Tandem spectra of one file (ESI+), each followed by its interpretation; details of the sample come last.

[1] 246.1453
114.0916/999 C6H12NO+ (loss of C4H8N2O3)
72.0812/676 C4H10N+ (loss of C6H10N2O4)
166.0866/413 C9H12NO2+ (loss of CH8N2O2)
212.0920/371
116.0708/340 C5H10NO2+ (loss of C5H10N2O2)
86.0966/336 C5H12N+ (loss of C5H8N2O4)
141.1025/320 C7H13N2O+ (loss of C3H7NO3)
106.0500/301 C3H8NO3+ (loss of C7H12N2O)
187.1079/259 C8H15N2O3+ (loss of C2H5NO)
87.0555/242 C3H7N2O+ (loss of C7H13NO3)
142.0865/234 C7H12NO2+ (loss of C3H8N2O2)
132.1021/217 C6H14NO2+ (loss of C4H6N2O2)
229.1187/195 C10H17N2O4+ (loss of NH3)
104.0530/183
Call: C10H20N3O4+; most likely C10H19N3O4 as [M+H]+. No structure assigned. Class: Carboxylic acids and derivatives. It comes off at 35 s.
Chance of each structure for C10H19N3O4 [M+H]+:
  Asparaginyl-Isoleucine, CCC(C)C(NC(=O)C(N)CC(N)=O)C(=O)O (0.18)
  Asn-Leu, CC(C)CC(NC(=O)C(N)CC(N)=O)C(=O)O (0.07)
  not listed (0.75)

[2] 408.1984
96.0445/999 C5H6NO+
324.1558/616 C15H22N3O5+ (loss of CH8O4)
126.0551/456 C6H8NO2+
212.0920/422 C10H14NO4+ (loss of C6H16N2O5)
166.0866/367 C9H12NO2+
144.0658/351 C6H10NO3+
354.1666/210 C16H24N3O6+ (loss of 3 H2O)
86.0967/159 C5H12N+
229.1184/150 C10H17N2O4+ (loss of C6H13NO5)
307.1295/133 C15H19N2O5+ (loss of CH11NO4)
141.1024/132 C7H13N2O+
187.1080/131 C8H15N2O3+
325.1591/116
97.0285/115 C5H5O2+
Call: C16H30N3O9+; most likely C16H29N3O9 as [M+H]+. No structure assigned. It comes off at 36 s.

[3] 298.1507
101.0599/999 C5H9O2+ (loss of C6H15NO6)
55.0548/520 C4H7+
119.0705/497 C5H11O3+ (loss of C6H13NO5)
73.0652/326 C4H9O+
85.0286/133 C4H5O2+
97.0285/60 C5H5O2+
145.0497/50 C6H9O4+ (loss of C5H15NO4)
70.0655/49
102.0632/45
127.0393/37
116.0708/37
56.0582/36
84.0809/34
166.0865/26
Call: Level 4: C11H20O8 | [M+NH4]+. It comes off at 39 s.

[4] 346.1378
346.1378/999 C15H21N3NaO5+ (precursor)
249.0851/467 C10H14N2NaO4+ (loss of C5H7NO)
169.0498/438 C8H9O4+ (loss of C7H12N3NaO)
86.0966/370 C5H12N+
231.0744/352 C10H12N2NaO3+ (loss of C5H9NO2)
225.0761/289 C11H13O5+ (loss of C4H8N3Na)
201.1236/247 C9H17N2O3+ (loss of C6H4NNaO2)
183.0654/230 C9H11O4+ (loss of C6H10N3NaO)
72.0812/225 C4H10N+
281.1500/148 C14H21N2O4+ (loss of CNNaO)
149.0600/129 C9H9O2+ (loss of C6H12N3NaO3)
125.0599/116 C7H9O2+
70.0655/112 C4H8N+
85.0286/88 C4H5O2+
Call: C15H21N3NaO5+; most likely C15H21N3O5 as [M+Na]+. No structure assigned. Another ion of the same compound would help confirm this. It comes off at 40 s.

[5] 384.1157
252.0731/999 C9H10N5O4+ (loss of C5H8O4)
301.1186/229
384.1160/118 C14H18N5O8+ (precursor)
120.0809/114
253.0773/99
162.0776/89 C7H8N5+
234.0626/79 C9H8N5O3+ (loss of C5H10O5)
136.0620/73 C5H6N5+
154.0500/65
159.0918/64
222.1354/63
198.0915/58
206.0676/52 C8H8N5O2+ (loss of C6H10O6)
349.1398/51
Call: Level 3: C14H17N5O8 | [M+H]+ | S-N6-succinyladenosine or isomer | N(c1ncnc2c1ncn2C1OC(CO)C(O)C1O)C(CC(=O)O)C(=O)O. Compound class: Purine nucleosides. It comes off at 44 s.

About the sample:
Species: Mus musculus
Mass spectrometer: Q Exactive
Sample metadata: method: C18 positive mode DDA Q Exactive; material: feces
Study: Maternal Infant Mouse Antibiotics
Keywords: antibiotics, milk
